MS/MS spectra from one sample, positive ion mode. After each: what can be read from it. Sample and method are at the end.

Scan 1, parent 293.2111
dominant, 70-100%: m/z 81.071 [C6H9+]; 219.174 [C15H23O+ (C3H6O2 lost)]
major, 30-70%: m/z 67.055 [C5H7+]; 79.055 [C6H7+]; 91.055 [C7H7+]; 93.071 [C7H9+]; 95.086 [C7H11+]; 105.070 [C8H9+]; 275.201 [C18H27O2+ (H2O lost)]; 293.211 [C18H29O3+ precursor]
minor, 10-30%: m/z 55.055 [C4H7+]; 69.071 [C5H9+]; 107.086 [C8H11+]; 109.065 [C7H9O+]; 119.086 [C9H11+]; 121.102 [C9H13+]; 131.085 [C10H11+]; 133.101 [C10H13+]
Interpretation: Ion formula C18H29O3+; adduct and structure open. Collision energy 27.5.

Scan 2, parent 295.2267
dominant, 70-100%: m/z 179.143 [C12H19O+]
major, 30-70%: m/z 67.055 [C5H7+]; 71.086 [C5H11+]; 79.055 [C6H7+]; 81.071 [C6H9+]; 93.070 [C7H9+]; 95.086 [C7H11+]; 99.081 [C6H11O+]; 107.086 [C8H11+]; 135.117 [C10H15+]; 277.216 [C18H29O2+ (H2O lost)]
minor, 10-30%: m/z 55.055 [C4H7+]; 91.055 [C7H7+]; 105.070 [C8H9+]; 109.102 [C8H13+]; 119.086 [C9H11+]; 121.101 [C9H13+]; 151.112 [C10H15O+]
Interpretation: Ion C18H31O3+, likely [M+H]+ of C18H30O3; structure open. Collision energy 27.5.

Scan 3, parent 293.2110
dominant, 70-100%: m/z 81.071 [C6H9+]; 275.201 [C18H27O2+ (H2O lost)]
major, 30-70%: m/z 67.055 [C5H7+]; 79.055 [C6H7+]; 91.055 [C7H7+]; 93.070 [C7H9+]; 95.086 [C7H11+]; 105.070 [C8H9+]; 119.086 [C9H11+]; 293.211 [C18H29O3+ precursor]
minor, 10-30%: m/z 55.055 [C4H7+]; 69.071 [C5H9+]; 107.086 [C8H11+]; 109.065 [C7H9O+]; 109.102 [C8H13+]; 121.102 [C9H13+]; 133.101 [C10H13+]; 147.117 [C11H15+]
Interpretation: Ion formula C18H29O3+; adduct and structure open. Class: Fatty Acyls. Collision energy 27.5.

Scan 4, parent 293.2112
dominant, 70-100%: m/z 275.201 [C18H27O2+ (H2O lost)]
major, 30-70%: m/z 79.055 [C6H7+]; 81.071 [C6H9+]; 91.055 [C7H7+]; 93.070 [C7H9+]; 105.070 [C8H9+]; 107.086 [C8H11+]; 119.086 [C9H11+]
minor, 10-30%: m/z 55.055 [C4H7+]; 57.034 [C3H5O+]; 67.055 [C5H7+]; 95.086 [C7H11+]; 133.101 [C10H13+]; 177.055; 219.174 [C15H23O+ (C3H6O2 lost)]; 221.154 [C14H21O2+ (C4H8O lost)]; 233.118; 257.190 [C18H25O+ (2 H2O lost)]
Interpretation: Ion formula C18H29O3+; adduct and structure open. Collision energy 27.5.

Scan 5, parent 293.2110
dominant, 70-100%: m/z 275.201 [C18H27O2+ (H2O lost)]
major, 30-70%: m/z 293.211 [C18H29O3+ precursor]
minor, 10-30%: m/z 55.055 [C4H7+]; 67.055 [C5H7+]; 69.071 [C5H9+]; 79.055 [C6H7+]; 81.071 [C6H9+]; 91.055 [C7H7+]; 93.070 [C7H9+]; 95.086 [C7H11+]; 105.070 [C8H9+]; 107.086 [C8H11+]; 119.086 [C9H11+]; 131.086 [C10H11+]; 133.101 [C10H13+]; 257.190 [C18H25O+ (2 H2O lost)]
trace, 0-10%: m/z 121.065 [C8H9O+]; 145.101 [C11H13+]
Interpretation: Ion C18H29O3+, likely [M+H]+ of C18H28O3; structure open. Class: Fatty Acyls. Collision energy 27.5.

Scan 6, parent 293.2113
dominant, 70-100%: m/z 81.071 [C6H9+]; 275.201 [C18H27O2+ (H2O lost)]
major, 30-70%: m/z 67.055 [C5H7+]; 79.055 [C6H7+]; 109.065 [C7H9O+]; 293.212 [C18H29O3+ precursor]
minor, 10-30%: m/z 55.055 [C4H7+]; 69.071 [C5H9+]; 91.055 [C7H7+]; 93.071 [C7H9+]; 95.086 [C7H11+]; 105.070 [C8H9+]; 107.086 [C8H11+]; 119.086 [C9H11+]; 121.101 [C9H13+]; 133.101 [C10H13+]; 145.101 [C11H13+]; 147.117 [C11H15+]
Interpretation: Ion formula C18H29O3+; adduct and structure open. Class: Fatty Acyls. Collision energy 27.5.

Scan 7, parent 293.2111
dominant, 70-100%: m/z 79.055 [C6H7+]; 149.096 [C10H13O+]; 275.201 [C18H27O2+ (H2O lost)]
major, 30-70%: m/z 55.055 [C4H7+]; 67.055 [C5H7+]; 81.071 [C6H9+]; 91.055 [C7H7+]; 93.071 [C7H9+]; 105.070 [C8H9+]; 107.050 [C7H7O+]; 107.086 [C8H11+]
minor, 10-30%: m/z 83.050 [C5H7O+]; 97.102 [C7H13+]; 109.102 [C8H13+]; 119.086 [C9H11+]; 125.096 [C8H13O+]; 133.101 [C10H13+]; 257.190 [C18H25O+ (2 H2O lost)]
Interpretation: Ion formula C18H29O3+; adduct and structure open. Class: Fatty Acyls. Collision energy 27.5.

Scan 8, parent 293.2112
dominant, 70-100%: m/z 107.086 [C8H11+]; 275.201 [C18H27O2+ (H2O lost)]
major, 30-70%: m/z 67.055 [C5H7+]; 79.055 [C6H7+]; 105.070 [C8H9+]
minor, 10-30%: m/z 55.019 [C3H3O+]; 55.055 [C4H7+]; 69.071 [C5H9+]; 81.071 [C6H9+]; 91.055 [C7H7+]; 93.071 [C7H9+]; 95.086 [C7H11+]; 97.065 [C6H9O+]; 119.086 [C9H11+]; 125.096 [C8H13O+]; 133.101 [C10H13+]; 147.117 [C11H15+]; 293.212 [C18H29O3+ precursor]
Interpretation: Ion formula C18H29O3+; adduct and structure open. Class: Fatty Acyls. Collision energy 27.5.

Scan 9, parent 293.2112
dominant, 70-100%: m/z 275.201 [C18H27O2+ (H2O lost)]; 293.211 [C18H29O3+ precursor]
major, 30-70%: m/z 67.055 [C5H7+]; 79.055 [C6H7+]; 81.071 [C6H9+]; 91.055 [C7H7+]; 93.070 [C7H9+]; 95.086 [C7H11+]; 105.070 [C8H9+]; 107.086 [C8H11+]; 133.101 [C10H13+]; 137.096 [C9H13O+]
minor, 10-30%: m/z 55.055 [C4H7+]; 69.071 [C5H9+]; 95.050 [C6H7O+]; 109.102 [C8H13+]; 119.086 [C9H11+]; 151.112 [C10H15O+]
Interpretation: Ion formula C18H29O3+; adduct and structure open. Class: Fatty Acyls. Collision energy 27.5.

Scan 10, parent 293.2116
dominant, 70-100%: m/z 81.071 [C6H9+]; 93.071 [C7H9+]; 95.086 [C7H11+]; 105.070 [C8H9+]; 107.086 [C8H11+]; 121.102 [C9H13+]; 135.081 [C9H11O+]; 275.201 [C18H27O2+ (H2O lost)]
major, 30-70%: m/z 67.055 [C5H7+]; 79.055 [C6H7+]; 91.055 [C7H7+]; 109.102 [C8H13+]; 119.086 [C9H11+]; 123.081 [C8H11O+]; 133.101 [C10H13+]; 137.096 [C9H13O+]; 149.096 [C10H13O+]; 293.213 [C18H29O3+ precursor]
Interpretation: Level 4: C18H29O3+. Collision energy 27.5.

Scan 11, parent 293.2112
dominant, 70-100%: m/z 107.086 [C8H11+]; 275.201 [C18H27O2+ (H2O lost)]
major, 30-70%: m/z 55.055 [C4H7+]; 67.055 [C5H7+]; 69.071 [C5H9+]; 79.055 [C6H7+]; 81.071 [C6H9+]; 91.055 [C7H7+]; 93.071 [C7H9+]; 95.086 [C7H11+]; 105.070 [C8H9+]
minor, 10-30%: m/z 83.086 [C6H11+]; 97.065 [C6H9O+]; 97.102 [C7H13+]; 119.086 [C9H11+]; 133.101 [C10H13+]; 149.096 [C10H13O+]; 293.212 [C18H29O3+ precursor]
Interpretation: Ion formula C18H29O3+; adduct and structure open. Class: Fatty Acyls. Collision energy 27.5.

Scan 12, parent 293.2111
dominant, 70-100%: m/z 107.086 [C8H11+]; 275.201 [C18H27O2+ (H2O lost)]
major, 30-70%: m/z 79.055 [C6H7+]
minor, 10-30%: m/z 55.055 [C4H7+]; 67.055 [C5H7+]; 81.071 [C6H9+]; 83.086 [C6H11+]; 91.055 [C7H7+]; 93.071 [C7H9+]; 95.086 [C7H11+]; 97.102 [C7H13+]; 105.070 [C8H9+]; 119.086 [C9H11+]; 125.096 [C8H13O+]; 133.101 [C10H13+]; 147.117 [C11H15+]; 189.112; 293.211 [C18H29O3+ precursor]
Interpretation: Ion formula C18H29O3+; adduct and structure open. Collision energy 27.5.

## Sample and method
Species named by the depositors: Sedum alfredii
MS platform: Q Exactive
Project: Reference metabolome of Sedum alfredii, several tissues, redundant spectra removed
